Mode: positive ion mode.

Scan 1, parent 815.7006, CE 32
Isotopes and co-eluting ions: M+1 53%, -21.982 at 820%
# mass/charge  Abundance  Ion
60.0808  3
86.0963  16  C5H12N+
124.9995  10  C2H6O4P+
184.0728  100  C5H15NO4P+
815.7027  11  C47H96N2O6P+ precursor
-> [M+H]+ of SM 42:1;O2, C47H95N2O6P. RT = 592 s

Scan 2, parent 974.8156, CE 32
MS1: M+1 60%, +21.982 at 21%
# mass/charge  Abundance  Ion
69.0698  37  C5H9+
79.0541  48  C6H7+
81.0698  100  C6H9+
83.0854  27  C6H11+
91.0541  55  C7H7+
93.0698  54  C7H9+
95.0854  84  C7H11+
105.0697  34  C8H9+
107.0853  31  C8H11+
109.1010  40  C8H13+
119.0853  29  C9H11+
121.1009  35
131.0852  28  C10H11+
133.1008  25  C10H13+
135.1164  26  C10H15+
599.5029  28  C39H67O4+
601.5181  100  C39H69O4+
627.5348  27  C41H71O4+
675.5347  50  C45H71O4+
677.5510  72  C45H73O4+
957.7901  60  C63H105O6+ loss of NH3
974.8154  83  C63H108NO6+ precursor
-> Level 3: TG 60:9 | C63H104O6 | [M+NH4]+. Sum composition; the individual chains are not resolved. RT = 593 s

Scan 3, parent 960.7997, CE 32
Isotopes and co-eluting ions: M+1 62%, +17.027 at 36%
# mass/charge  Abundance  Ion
67.0542  34  C5H7+
69.0698  18  C5H9+
79.0541  19  C6H7+
81.0698  42  C6H9+
83.0854  15  C6H11+
91.0541  22  C7H7+
93.0698  21  C7H9+
95.0854  36  C7H11+
97.1010  11  C7H13+
105.0697  12  C8H9+
107.0854  12  C8H11+
109.1010  20  C8H13+
119.0854  12  C9H11+
121.1008  14
133.1008  9  C10H13+
264.2684  13  C18H34N+
311.2364  12  C22H31O+
615.5350  100  C40H71O4+
647.5036  18  C43H67O4+
663.5359  14  C44H71O4+
943.7722  13  C62H103O6+ loss of NH3
960.8007  31  C62H106NO6+ precursor
-> triacylglycerol; TG 59:9; C62H102O6; [M+NH4]+. RT = 593 s

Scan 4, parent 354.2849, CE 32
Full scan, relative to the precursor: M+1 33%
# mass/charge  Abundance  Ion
57.0699  4  C4H9+
59.0492  21  C3H7O+
70.0650  4
87.0440  11  C4H7O2+
89.0593  3
101.0957  3
103.0752  100  C5H11O2+
116.0700  6
163.1321  4
175.1324  13  C9H19O3+
301.0029  5
354.2809  21  C17H40NO6+ precursor
-> Ion C17H40NO6+, likely [M+NH4]+ of C17H36O6; structure open. Class: Organooxygen compounds. RT = 595 s.
Structure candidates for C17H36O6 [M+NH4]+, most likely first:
  CCCCOCCOCCOCOCCOCCOCCCC, p=0.42
  none of these, p=0.58

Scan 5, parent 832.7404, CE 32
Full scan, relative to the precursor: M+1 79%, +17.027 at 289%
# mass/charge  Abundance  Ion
67.0542  46  C5H7+
69.0698  32  C5H9+
71.0854  27  C5H11+
81.0698  62  C6H9+
83.0854  27  C6H11+
85.1011  19  C6H13+
93.0698  21  C7H9+
95.0854  62  C7H11+
97.1010  16  C7H13+
109.1011  32  C8H13+
121.1009  22
123.1167  16
184.0728  57  C9H12O4+•
533.4560  22  C34H61O4+
535.4713  64  C34H63O4+
537.4839  18  C34H65O4+
559.4711  49  C36H63O4+
561.4867  36  C36H65O4+
573.4868  53  C37H65O4+
575.5029  100  C37H67O4+
577.5198  17  C37H69O4+
832.7346  24  C52H98NO6+ precursor
-> Precursor ion composition C52H98NO6+; no structure assigned. RT = 596 s

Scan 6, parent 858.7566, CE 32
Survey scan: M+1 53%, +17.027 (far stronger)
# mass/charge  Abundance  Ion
67.0542  67  C5H7+
69.0697  43  C5H9+
71.0855  31  C5H11+
79.0542  23  C6H7+
81.0698  85  C6H9+
83.0854  33  C6H11+
93.0699  34  C7H9+
95.0854  77  C7H11+
97.1009  18  C7H13+
107.0853  20  C8H11+
109.1010  42  C8H13+
121.1010  26
123.1165  22
559.4694  28  C36H63O4+
561.4873  100  C36H65O4+
563.5037  47  C36H67O4+
575.5031  27  C37H67O4+
585.4869  33  C38H65O4+
599.5028  67  C39H67O4+
601.5172  34  C39H69O4+
841.7300  22  C54H97O6+ loss of NH3
858.7523  99  C54H100NO6+ precursor
-> [M+NH4]+ of TG 51:4, C54H96O6 (rule-based lipid annotation). RT = 597 s

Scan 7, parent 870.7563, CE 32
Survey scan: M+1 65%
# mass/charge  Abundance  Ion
67.0542  43  C5H7+
69.0699  20  C5H9+
71.0855  30  C5H11+
79.0542  20  C6H7+
81.0698  51  C6H9+
83.0855  23  C6H11+
85.1011  19  C6H13+
91.0542  26  C7H7+
93.0698  28  C7H9+
95.0855  52  C7H11+
109.1011  26  C8H13+
119.0852  20  C9H11+
121.1008  21
131.0854  19  C10H11+
313.2739  30  C19H37O3+
549.4864  48  C35H65O4+
551.5023  100  C35H67O4+
573.4871  27  C37H65O4+
575.5024  29  C37H67O4+
597.4877  66  C39H65O4+
853.7279  21  C55H97O6+ loss of NH3
870.7535  29  C55H100NO6+ precursor
-> triacylglycerol; TG 52:5; C55H96O6; [M+NH4]+. Sum composition; the individual chains are not resolved. RT = 597 s

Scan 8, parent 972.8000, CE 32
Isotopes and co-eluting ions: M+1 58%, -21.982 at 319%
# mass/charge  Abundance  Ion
71.0854  15  C5H11+
79.0541  29  C6H7+
81.0698  34  C6H9+
91.0541  56  C7H7+
93.0698  25  C7H9+
95.0853  32  C7H11+
105.0697  33  C8H9+
107.0854  14  C8H11+
109.1008  16  C8H13+
117.0697  21  C9H9+
119.0853  33  C9H11+
131.0852  22  C10H11+
133.1007  24  C10H13+
203.1790  29  C15H23+
269.2260  18  C20H29+
287.2371  14  C20H31O+
341.3047  42  C21H41O3+
627.5345  100  C41H71O4+
651.5355  69  C43H71O4+
671.5028  23  C45H67O4+
955.7671  15  C63H103O6+ loss of NH3
972.8021  44  C63H106NO6+ precursor
-> Ion C63H106NO6+, likely [M+NH4]+ of C63H102O6; structure open. Class: Glycerolipids. RT = 597 s

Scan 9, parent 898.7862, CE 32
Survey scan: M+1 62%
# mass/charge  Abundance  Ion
67.0541  36  C5H7+
69.0698  17  C5H9+
79.0541  14  C6H7+
81.0698  43  C6H9+
83.0854  16  C6H11+
91.0542  8  C7H7+
93.0697  17  C7H9+
95.0854  41  C7H11+
97.1009  10  C7H13+
107.0853  11  C8H11+
109.1010  20  C8H13+
121.1010  16
123.1165  11
135.1164  12  C10H15+
263.2369  8  C18H31O+
575.5026  17  C37H67O4+
599.5026  70  C39H67O4+
601.5182  100  C39H69O4+
603.5329  20  C39H71O4+
625.5187  16  C41H69O4+
881.7597  29  C57H101O6+ loss of NH3
898.7848  26  C57H104NO6+ precursor
-> triacylglycerol; TG 54:5; C57H100O6; [M+NH4]+. RT = 599 s

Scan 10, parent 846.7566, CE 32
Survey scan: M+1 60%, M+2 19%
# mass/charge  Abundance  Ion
67.0541  45  C5H7+
69.0697  25  C5H9+
71.0854  22  C5H11+
79.0540  13  C6H7+
81.0697  57  C6H9+
83.0854  24  C6H11+
85.1011  12  C6H13+
93.0698  17  C7H9+
95.0854  54  C7H11+
97.1009  14  C7H13+
107.0854  9  C8H11+
109.1009  23  C8H13+
121.1009  17
123.1167  13
135.1164  13  C10H15+
263.2369  11  C18H31O+
547.4714  26  C35H63O4+
549.4861  86  C35H65O4+
573.4871  100  C37H65O4+
575.5028  84  C37H67O4+
601.5178  18  C39H69O4+
846.7545  21  C53H100NO6+ precursor
-> triacylglycerol; TG 50:3; C53H96O6; [M+NH4]+. RT = 599 s

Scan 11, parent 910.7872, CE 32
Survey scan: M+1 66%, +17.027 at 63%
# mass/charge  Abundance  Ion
67.0541  61  C5H7+
69.0698  35  C5H9+
71.0854  28  C5H11+
79.0541  35  C6H7+
81.0698  75  C6H9+
83.0854  32  C6H11+
91.0541  49  C7H7+
93.0697  35  C7H9+
95.0854  70  C7H11+
105.0697  24  C8H9+
109.1010  34  C8H13+
119.0853  25  C9H11+
121.1009  26
264.2682  28  C18H34N+
577.5183  100  C37H69O4+
589.5184  91  C38H69O4+
591.5339  26  C38H71O4+
611.5038  42  C40H67O4+
623.5042  26  C41H67O4+
637.5196  48  C42H69O4+
893.7601  38  C58H101O6+ loss of NH3
910.7867  63  C58H104NO6+ precursor
-> Ion formula C58H104NO6+; adduct and structure open. Class: Glycerolipids. RT = 599 s

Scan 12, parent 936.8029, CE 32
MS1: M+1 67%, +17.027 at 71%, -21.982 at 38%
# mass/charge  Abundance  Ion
67.0541  39  C5H7+
69.0698  24  C5H9+
71.0855  16  C5H11+
79.0541  23  C6H7+
81.0698  48  C6H9+
83.0854  23  C6H11+
91.0541  25  C7H7+
93.0698  22  C7H9+
95.0854  46  C7H11+
97.1011  17  C7H13+
105.0697  15  C8H9+
109.1010  23  C8H13+
119.0853  14  C9H11+
121.1010  16
131.0852  15  C10H11+
589.5187  20  C38H69O4+
591.5341  100  C38H71O4+
603.5340  23  C39H71O4+
637.5197  25  C42H69O4+
649.5194  19  C43H69O4+
919.7754  21  C60H103O6+ loss of NH3
936.8011  44  C60H106NO6+ precursor
-> [M+NH4]+ of TG 57:7, C60H102O6 (rule-based lipid annotation). RT = 599 s

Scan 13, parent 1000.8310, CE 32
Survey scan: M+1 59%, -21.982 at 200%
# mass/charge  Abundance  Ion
71.0854  20  C5H11+
79.0541  38  C6H7+
81.0697  50  C6H9+
83.0854  19  C6H11+
91.0541  67  C7H7+
93.0697  36  C7H9+
95.0854  48  C7H11+
105.0697  36  C8H9+
109.1011  28  C8H13+
117.0696  24  C9H9+
119.0852  38  C9H11+
121.1009  20
131.0852  29  C10H11+
133.1008  25  C10H13+
145.1009  20  C11H13+
203.1789  25  C15H23+
627.5341  19  C41H71O4+
655.5659  100  C43H75O4+
679.5654  37  C45H75O4+
699.5334  26  C47H71O4+
983.8047  20  C65H107O6+ loss of NH3
1000.8320  55  C65H110NO6+ precursor
-> Ion formula probably C65H110NO6+. RT = 601 s

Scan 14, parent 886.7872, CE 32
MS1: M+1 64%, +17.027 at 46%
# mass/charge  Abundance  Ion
67.0541  37  C5H7+
69.0698  16  C5H9+
71.0853  10  C5H11+
79.0541  11  C6H7+
81.0698  46  C6H9+
83.0853  15  C6H11+
93.0699  13  C7H9+
95.0853  42  C7H11+
97.1009  11  C7H13+
107.0851  9  C8H11+
109.1010  19  C8H13+
121.1010  9
123.1165  10
135.1165  8  C10H15+
263.2366  9  C18H31O+
587.5027  36  C38H67O4+
589.5182  100  C38H69O4+
590.5206  9
599.5025  50  C39H67O4+
601.5174  33  C39H69O4+
869.7601  19  C56H101O6+ loss of NH3
886.7877  22  C56H104NO6+ precursor
-> Lipid: TG 53:4 (C56H100O6, [M+NH4]+). RT = 602 s

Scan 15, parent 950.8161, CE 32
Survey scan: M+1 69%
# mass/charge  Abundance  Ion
67.0541  83  C5H7+
69.0698  44  C5H9+
79.0541  47  C6H7+
81.0698  99  C6H9+
83.0853  43  C6H11+
91.0541  54  C7H7+
93.0697  52  C7H9+
95.0854  87  C7H11+
105.0698  35  C8H9+
107.0854  29  C8H11+
109.1010  43  C8H13+
119.0853  31  C9H11+
121.1010  39
131.0852  32  C10H11+
135.1165  29  C10H15+
577.5181  100  C37H69O4+
603.5338  96  C39H71O4+
629.5506  44  C41H73O4+
651.5344  76  C43H71O4+
677.5514  48  C45H73O4+
933.7913  69  C61H105O6+ loss of NH3
950.8160  95  C61H108NO6+ precursor
-> triacylglycerol; TG 58:7; C61H104O6; [M+NH4]+. RT = 602 s

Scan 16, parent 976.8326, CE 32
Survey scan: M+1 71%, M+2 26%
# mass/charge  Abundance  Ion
69.0698  34  C5H9+
79.0541  31  C6H7+
81.0698  60  C6H9+
83.0854  29  C6H11+
91.0542  32  C7H7+
93.0698  35  C7H9+
95.0854  52  C7H11+
97.1010  17  C7H13+
105.0697  20  C8H9+
107.0853  18  C8H11+
109.1011  27  C8H13+
119.0851  17  C9H11+
121.1010  26
131.0853  20  C10H11+
135.1165  19  C10H15+
603.5336  65  C39H71O4+
629.5509  22  C41H73O4+
631.5660  100  C41H75O4+
649.5208  25  C43H69O4+
677.5510  51  C45H73O4+
959.8058  43  C63H107O6+ loss of NH3
976.8326  64  C63H110NO6+ precursor
-> triacylglycerol; TG 60:8; C63H106O6; [M+NH4]+. Sum composition; the individual chains are not resolved. RT = 602 s

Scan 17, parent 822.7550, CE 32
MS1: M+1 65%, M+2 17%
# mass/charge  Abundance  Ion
57.0691  14  C4H9+
67.0532  10  C5H7+
69.0688  11  C5H9+
71.0844  15  C5H11+
81.0687  17  C6H9+
83.0843  12  C6H11+
85.0999  9  C6H13+
95.0854  20  C7H11+
97.1010  7  C7H13+
109.1010  11  C8H13+
111.1168  3
121.1009  5
123.1166  6
135.1164  4  C10H15+
239.2366  4  C16H31O+
523.4708  36  C33H63O4+
549.4865  100  C35H65O4+
550.4899  6
551.5020  26  C35H67O4+
577.5185  36  C37H69O4+
822.7560  6  C51H100NO6+ precursor
-> Level 3: TG 48:1 | C51H96O6 | [M+NH4]+. RT = 603 s

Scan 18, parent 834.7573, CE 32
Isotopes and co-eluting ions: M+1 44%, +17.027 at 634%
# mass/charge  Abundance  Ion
60.0808  4
67.0542  9  C5H7+
69.0698  6  C5H9+
71.0855  7  C5H11+
81.0698  11  C6H9+
83.0854  5  C6H11+
85.1011  5  C6H13+
86.0963  18  C5H12N+
95.0854  12  C7H11+
97.1012  3
109.1010  6  C8H13+
123.1164  4
124.9996  11
184.0729  100  C9H12O4+•
535.4734  5  C34H63O4+
537.4862  19  C34H65O4+
561.4875  26  C36H65O4+
563.5035  3
575.5027  22  C37H67O4+
577.5184  11  C37H69O4+
834.7605  4  C52H100NO6+ precursor
-> Precursor ion composition C52H100NO6+; no structure assigned. RT = 604 s

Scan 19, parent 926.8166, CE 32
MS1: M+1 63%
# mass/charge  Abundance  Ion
67.0541  55  C5H7+
69.0698  31  C5H9+
79.0541  22  C6H7+
81.0698  67  C6H9+
83.0854  26  C6H11+
91.0542  13  C7H7+
93.0698  27  C7H9+
95.0854  59  C7H11+
97.1010  16  C7H13+
107.0854  16  C8H11+
109.1010  27  C8H13+
121.1009  22
123.1166  13
135.1164  17  C10H15+
599.5030  47  C39H67O4+
601.5182  32  C39H69O4+
603.5341  37  C39H71O4+
625.5192  11  C41H69O4+
627.5345  81  C41H71O4+
629.5504  100  C41H73O4+
909.7898  42  C59H105O6+ loss of NH3
926.8172  41  C59H108NO6+ precursor
-> triacylglycerol; TG 56:5; C59H104O6; [M+NH4]+. RT = 604 s

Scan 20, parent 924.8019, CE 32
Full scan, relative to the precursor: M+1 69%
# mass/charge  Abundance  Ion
67.0541  43  C5H7+
69.0698  23  C5H9+
71.0854  28  C5H11+
79.0541  26  C6H7+
81.0698  50  C6H9+
83.0854  22  C6H11+
85.1011  21  C6H13+
91.0541  37  C7H7+
93.0698  23  C7H9+
95.0853  50  C7H11+
105.0697  21  C8H9+
109.1010  25  C8H13+
119.0853  20  C9H11+
131.0853  18  C10H11+
577.5181  69  C37H69O4+
579.5338  100  C37H71O4+
603.5352  49  C39H71O4+
623.5029  33  C41H67O4+
625.5176  17  C41H69O4+
651.5349  38  C43H71O4+
907.7766  26  C59H103O6+ loss of NH3
924.8038  48  C59H106NO6+ precursor
-> [M+NH4]+ of TG 56:6, C59H102O6 (rule-based lipid annotation). RT = 604 s

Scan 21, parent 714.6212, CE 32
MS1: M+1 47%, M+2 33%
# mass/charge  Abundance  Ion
67.0541  4
69.0697  4
71.0854  4
81.0698  9  C6H9+
83.0854  5  C6H11+
93.0698  4
95.0854  11  C7H11+
105.0697  4
107.0853  4  C8H11+
109.1010  9  C8H13+
119.0852  4
121.1010  4
123.1166  4
133.1009  4  C10H13+
135.1165  9  C10H15+
147.1166  15  C11H15+
149.1324  5  C11H17+
161.1322  12  C12H17+
175.1478  5  C13H19+
243.2108  4
369.3509  100  C27H45+
370.3546  4
-> cholesteryl ester; CE 22:6; C49H76O2; [M+NH4]+. RT = 605 s

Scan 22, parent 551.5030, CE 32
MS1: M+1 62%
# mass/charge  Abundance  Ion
55.0543  3  C4H7+
57.0700  26  C4H9+
67.0542  6  C5H7+
69.0697  6  C5H9+
71.0854  19  C5H11+
81.0698  12  C6H9+
83.0854  9  C6H11+
85.1011  11  C6H13+
95.0854  15  C7H11+
97.1010  4  C7H13+
109.1010  8  C8H13+
123.1165  5
137.1323  1  C10H17+
145.1012  2  C11H13+
183.1159  1  C14H15+
197.1329  2  C15H17+
211.1479  2  C16H19+
239.2371  4  C16H31O+
267.2106  12  C20H27+
300.9923  3
495.2641  2
551.5017  100  C35H67O4+ precursor
-> Ion formula C35H67O4+; adduct and structure open. Class: Glycerolipids. RT = 607 s

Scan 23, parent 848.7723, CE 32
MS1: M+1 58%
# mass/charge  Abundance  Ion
67.0541  20  C5H7+
69.0698  10  C5H9+
71.0854  17  C5H11+
79.0541  4
81.0698  24  C6H9+
83.0854  12  C6H11+
85.1010  10  C6H13+
93.0698  4
95.0854  25  C7H11+
97.1010  6  C7H13+
109.1009  12  C8H13+
121.1011  4
123.1166  5
135.1166  3
239.2358  5  C16H31O+
263.2367  5  C18H31O+
549.4871  9  C35H65O4+
551.5020  41  C35H67O4+
575.5028  100  C37H67O4+
577.5197  10  C37H69O4+
848.7711  10  C53H102NO6+ precursor
-> [M+NH4]+ of TG 50:2, C53H98O6 (rule-based lipid annotation). RT = 608 s

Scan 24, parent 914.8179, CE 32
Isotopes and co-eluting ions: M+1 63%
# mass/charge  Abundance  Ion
67.0542  42  C5H7+
69.0698  25  C5H9+
71.0854  9  C5H11+
79.0542  14  C6H7+
81.0698  51  C6H9+
83.0854  21  C6H11+
93.0698  16  C7H9+
95.0854  50  C7H11+
97.1011  16  C7H13+
107.0854  13  C8H11+
109.1009  24  C8H13+
121.1010  15
123.1164  11
135.1164  13  C10H15+
263.2361  8  C18H31O+
599.5026  34  C39H67O4+
601.5183  55  C39H69O4+
615.5350  66  C40H71O4+
617.5507  100  C40H73O4+
627.5342  9  C41H71O4+
897.7913  21  C58H105O6+ loss of NH3
914.8181  28  C58H108NO6+ precursor
-> Lipid: TG 55:4 (C58H104O6, [M+NH4]+). RT = 608 s

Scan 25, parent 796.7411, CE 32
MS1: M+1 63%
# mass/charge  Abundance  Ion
57.0700  22  C4H9+
67.0541  6  C5H7+
69.0697  6  C5H9+
71.0854  18  C5H11+
81.0698  11  C6H9+
83.0853  7  C6H11+
85.1011  9  C6H13+
95.0853  16  C7H11+
97.1010  4
109.1009  9  C8H13+
123.1165  4
184.0729  9
211.2052  3
239.2361  4  C16H31O+
523.4706  100  C33H63O4+
524.4756  5
551.5018  44  C35H67O4+
796.7380  3  C49H98NO6+ precursor
-> Level 3: TG 46:0 | C49H94O6 | [M+NH4]+. RT = 608 s

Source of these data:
Species: Mus musculus
Instrument: Thermo Q Exactive HF hybrid Orbitrap
Sample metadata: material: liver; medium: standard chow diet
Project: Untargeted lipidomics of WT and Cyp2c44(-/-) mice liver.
